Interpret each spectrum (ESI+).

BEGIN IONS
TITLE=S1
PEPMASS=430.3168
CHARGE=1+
81.0701 46 C6H9+
89.0598 65
93.0700 42 C7H9+
95.0856 38 C7H11+
99.0442 39 C5H7O2+
107.0856 48 C8H11+
109.1015 39 C8H13+
125.0964 100 C8H13O+
135.0808 28 C9H11O+
149.0961 32 C10H13O+
155.1070 33 C9H15O2+
315.0504 50
377.2690 38 C23H37O4+ loss of 2 H2O + NH3
395.2801 34 C23H39O5+ loss of H2O + NH3
END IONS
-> C23H44NO6+; most likely C23H40O6 as [M+NH4]+. No structure assigned. (p = 0.91). RT = 4.3 min

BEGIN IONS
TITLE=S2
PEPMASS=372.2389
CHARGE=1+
81.0700 6 C6H9+
93.0700 7 C7H9+
95.0855 7 C7H11+
107.0857 46 C8H11+
109.1015 5 C8H13+
121.1014 10 C9H13+
125.0962 11 C8H13O+
133.1015 5 C10H13+
149.0963 12 C10H13O+
167.1068 100 C10H15O2+
168.1101 12
171.1017 5 C9H15O3+
189.1124 11 C9H17O4+
355.2118 8 C19H31O6+ loss of NH3
END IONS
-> C19H34NO6+; most likely C19H30O6 as [M+NH4]+. No structure assigned. (p = 0.91). RT = 4.3 min

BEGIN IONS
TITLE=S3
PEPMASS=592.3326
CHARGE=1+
83.0857 15 C6H11+
97.1013 21 C7H13+
107.0856 10 C8H11+
125.0965 27 C8H13O+
143.0707 15 C7H11O3+
171.1018 13 C9H15O3+
180.1023 26 C10H14NO2+
189.1127 27 C9H17O4+
199.0972 14 C10H15O4+
213.1125 35 C11H17O4+
227.1279 100 C12H19O4+
228.1314 13
387.2013 20 C19H31O8+
401.2172 10 C20H33O8+
END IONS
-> Composition C28H50NO12+; not identified further. Class: Glycerolipids. (p = 0.99). RT = 4.5 min

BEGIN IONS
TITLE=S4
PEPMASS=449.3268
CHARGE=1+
85.0650 12 C5H9O+
95.0856 14 C7H11+
107.0857 15 C8H11+
113.0598 14 C6H9O2+
153.0411 25
158.0965 13
160.0759 16
161.1326 12 C12H17+
180.1023 21
253.1949 36
271.2058 50 C19H27O+
289.2163 100 C19H29O2+
290.2194 17
431.3155 17 C27H43O4+ loss of H2O
END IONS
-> C27H45O5+; most likely C27H44O5 as [M+H]+. No structure assigned. (p = 0.95). RT = 4.5 min

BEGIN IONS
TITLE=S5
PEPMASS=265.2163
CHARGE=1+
57.0704 26 C4H9+
67.0546 83 C5H7+
81.0701 100 C6H9+
89.0234 91
93.0700 29 C7H9+
95.0856 74 C7H11+
109.1014 37 C8H13+
119.0859 28 C9H11+
121.1015 35 C9H13+
123.0805 27 C8H11O+
123.1171 51 C9H15+
135.0807 50 C9H11O+
249.1853 39 C16H25O2+ loss of CH4
265.2164 68 precursor
END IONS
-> Composition C17H29O2+; not identified further. (p = 1.00). RT = 4.6 min

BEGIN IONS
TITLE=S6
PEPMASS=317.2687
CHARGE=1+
55.0547 32 C4H7+
69.0702 84 C5H9+
81.0700 60 C6H9+
83.0857 85 C6H11+
95.0856 53 C7H11+
97.1013 100 C7H13+
109.1014 34 C8H13+
111.1170 53 C8H15+
133.1015 35 C10H13+
147.1171 33 C11H15+
161.1326 34 C12H17+
179.0705 40
245.2263 48 C18H29+ loss of H8O4
263.2371 55 C18H31O+ loss of 3 H2O
END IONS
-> C18H37O4+; most likely C18H36O4 as [M+H]+. No structure assigned. Class: Fatty Acyls. (p = 0.97). RT = 4.6 min

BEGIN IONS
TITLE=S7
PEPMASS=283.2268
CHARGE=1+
67.0547 41 C5H7+
69.0702 32 C5H9+
71.0858 100 C5H11+
81.0701 43 C6H9+
89.0597 43
95.0855 58 C7H11+
97.1012 33 C7H13+
99.0805 85 C6H11O+
109.1013 38 C8H13+
133.1014 46 C10H13+
149.1326 38 C11H17+
249.1852 33
265.2163 52 C17H29O2+ loss of H2O
267.1957 56
END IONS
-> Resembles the [M+H]+ spectrum of FA 18:2;O (m/z 297.2424); the precursor differs by -CH2. (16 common, 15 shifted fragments) Ion C17H31O3+, neutral C17H30O3. The scaffold is a hypothesis. RT = 4.6 min

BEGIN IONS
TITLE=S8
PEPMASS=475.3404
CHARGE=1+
81.0701 5 C6H9+
89.0598 14
91.8892 4
95.0856 7 C7H11+
107.0857 5 C8H11+
109.1014 5 C8H13+
121.1015 4 C9H13+
133.0864 4
137.0964 5 C9H13O+
149.0600 8 C9H9O2+
149.0963 5 C10H13O+
165.0912 100 C10H13O2+
166.0944 11
205.1227 7 C13H17O2+
END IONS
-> Composition C29H47O5+; not identified further. (p = 0.99). RT = 4.7 min

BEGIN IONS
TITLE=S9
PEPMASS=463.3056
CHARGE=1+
99.0441 10 C5H7O2+
107.0856 6 C8H11+
119.0856 8 C9H11+
145.1012 6 C11H13+
147.1172 6 C11H15+
159.1167 7 C12H15+
167.0567 7
253.1951 50 C19H25+
254.1985 11
271.2057 85 C19H27O+
272.2090 18
289.2162 100 C19H29O2+
290.2195 20
463.3060 10 precursor
END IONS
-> C27H43O6+; most likely C27H42O6 as [M+H]+. No structure assigned. (p = 0.93). RT = 4.8 min

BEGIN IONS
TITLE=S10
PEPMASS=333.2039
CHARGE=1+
57.0703 5 C4H9+
67.0546 8 C5H7+
69.0702 12 C5H9+
81.0701 10 C6H9+
83.0857 10 C6H11+
95.0856 13 C7H11+
97.1013 6 C7H13+
107.0856 5 C8H11+
109.1014 8 C8H13+
121.1014 6 C9H13+
133.1015 5 C10H13+
149.0601 13 C9H9O2+
279.2324 5
333.2038 100 precursor
END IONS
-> Composition C18H30NaO4+; not identified further. Another ion of the same compound would help confirm this. (p = 0.92). RT = 5.0 min

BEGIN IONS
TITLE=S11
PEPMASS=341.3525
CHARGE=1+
57.0704 4 C4H9+
69.0702 7 C5H9+
81.0701 10 C6H9+
83.0856 6 C6H11+
86.0965 100 C5H12N+
87.0442 10
95.0856 11 C7H11+
103.1231 11 C5H15N2+
105.0337 6
109.1014 5 C8H13+
163.0754 10
264.2685 13 C18H34N+ loss of C3H11NO
324.3262 17 C21H42NO+ loss of NH3
341.3528 66 precursor
END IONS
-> C21H45N2O+; most likely C21H44N2O as [M+H]+. No structure assigned. (p = 0.93). RT = 5.2 min.
Possible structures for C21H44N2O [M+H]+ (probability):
- 11% N-(5-aminopentyl)hexadecanamide, CCCCCCCCCCCCCCCC(=O)NCCCCCN (in silico)
- 89% other

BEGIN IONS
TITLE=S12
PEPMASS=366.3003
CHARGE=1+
81.0700 29 C6H9+
83.0855 15 C6H11+
86.0964 100
95.0855 31 C7H11+
98.9842 16
109.1013 17 C8H13+
121.1013 33 C9H13+
133.1014 16 C10H13+
137.0002 22
155.0106 33
189.1639 21 C14H21+
303.2327 20 C20H31O2+ loss of C2H9NO
349.2738 25 C22H37O3+ loss of NH3
350.3416 17
END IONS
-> Composition C22H40NO3+; not identified further. (p = 0.98). RT = 5.4 min

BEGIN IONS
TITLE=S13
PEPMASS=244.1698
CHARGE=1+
71.0858 100 C5H11+
86.0966 5 C5H12N+
91.8885 8
95.0858 11 C7H11+
99.0805 47 C6H11O+
107.0858 6 C8H11+
107.9670 7
109.0648 6 C7H9O+
146.0968 40 C10H12N+ loss of C6H10O
147.1006 7
169.0861 9
190.9739 5
226.1803 11
244.1698 52 precursor
END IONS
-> C16H22NO+; most likely C16H21NO as [M+H]+. No structure assigned. (p = 0.96). RT = 5.5 min

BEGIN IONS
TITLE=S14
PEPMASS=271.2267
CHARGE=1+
69.0702 56 C5H9+
71.0858 38 C5H11+
81.0701 92 C6H9+
95.0856 100 C7H11+
107.0856 63 C8H11+
109.1014 84 C8H13+
121.1014 80 C9H13+
123.1170 42 C9H15+
147.1172 46 C11H15+
149.1327 40 C11H17+
161.1325 70
163.1482 48
175.1483 55
215.1797 45
END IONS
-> Level 3: related to FA 18:2;O, with -C2H2 (-26.0157 Da). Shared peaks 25, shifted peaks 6. So [M+H]+ of C16H30O3. The scaffold is a hypothesis. RT = 5.5 min

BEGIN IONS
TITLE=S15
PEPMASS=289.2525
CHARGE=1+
81.0700 93 C6H9+
90.9766 43
95.0856 90 C7H11+
107.0857 65 C8H11+
109.1014 72 C8H13+
119.0859 36 C9H11+
121.1014 76 C9H13+
123.1171 43 C9H15+
135.1171 51 C10H15+
149.1327 67 C11H17+
161.1325 38 C12H17+
231.2109 30 C17H27+ loss of C3H6O
271.2422 56 C20H31+ loss of H2O
289.2527 100 precursor
END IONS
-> Composition C20H33O+; not identified further. (p = 1.00). RT = 5.5 min

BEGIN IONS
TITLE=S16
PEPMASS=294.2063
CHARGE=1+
67.0546 16 C5H7+
71.0858 39 C5H11+
79.0544 20 C6H7+
81.0700 32 C6H9+
93.0699 36 C7H9+
95.0855 23 C7H11+
99.0805 28 C6H11O+
107.0856 26 C8H11+
121.1014 27 C9H13+
135.1171 41 C10H15+
179.1432 100 C12H19O+
203.1071 17
221.1173 41 C13H17O3+ loss of C4H11N
277.2162 35
END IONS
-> C17H28NO3+; most likely C17H24O3 as [M+NH4]+. No structure assigned. (p = 0.91). RT = 5.5 min

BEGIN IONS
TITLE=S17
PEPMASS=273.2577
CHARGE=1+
57.0704 26 C4H9+
69.0702 30 C5H9+
81.0701 81 C6H9+
95.0856 89 C7H11+
107.0857 57 C8H11+
109.1014 100 C8H13+
121.1014 51 C9H13+
123.1171 49 C9H15+
135.1171 43 C10H15+
149.1327 68 C11H17+
161.1326 32 C12H17+
163.1483 70 C12H19+
177.1643 31 C13H21+ loss of C7H12
273.2578 70 precursor
END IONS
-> Composition C20H33+; not identified further. (p = 1.00). RT = 5.7 min

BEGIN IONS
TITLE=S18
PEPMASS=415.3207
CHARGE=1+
89.0598 13
95.0855 12 C7H11+
121.1014 12 C9H13+
135.1172 12 C10H15+
147.1171 23 C11H15+
161.1325 23 C12H17+
255.2108 100 C19H27+
256.2143 20
271.1539 12
273.2213 86 C19H29O+
274.2242 12
357.2790 18 C24H37O2+ loss of C3H6O
397.3107 11 C27H41O2+ loss of H2O
415.3214 16 precursor
END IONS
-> Composition C27H43O3+; not identified further. (p = 1.00). RT = 5.9 min

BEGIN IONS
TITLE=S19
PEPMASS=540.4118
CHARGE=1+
57.0704 40 C4H9+
59.0496 12 C3H7O+
69.0702 5 C5H9+
71.0858 39 C5H11+
85.1013 24 C6H13+
87.0441 20 C4H7O2+
89.0598 38 C4H9O2+
103.0391 100 C4H7O3+
103.0755 20 C5H11O2+
131.0707 8 C6H11O3+
133.0863 25 C6H13O3+
147.0655 10 C6H11O4+
170.1541 25 C10H20NO+
177.1124 6 C8H17O4+
END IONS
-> Composition C27H58NO9+; not identified further. Class: Carboxylic acids and derivatives. (p = 1.00). RT = 6.0 min

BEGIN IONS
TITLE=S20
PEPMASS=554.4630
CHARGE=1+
57.0704 40 C4H9+
71.0859 44 C5H11+
85.1013 29 C6H13+
87.0441 12 C4H7O2+
89.0598 100
133.0863 57
155.0107 11
156.1383 41 C9H18NO+
157.1421 11
167.9797 10
170.1539 8 C10H20NO+
177.1125 9
185.9907 9
404.3541 8
END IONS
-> Composition C29H64NO8+; not identified further. (p = 0.99). RT = 6.4 min

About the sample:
Organism or sample type: Homo sapiens
Instrument: Q Exactive
Study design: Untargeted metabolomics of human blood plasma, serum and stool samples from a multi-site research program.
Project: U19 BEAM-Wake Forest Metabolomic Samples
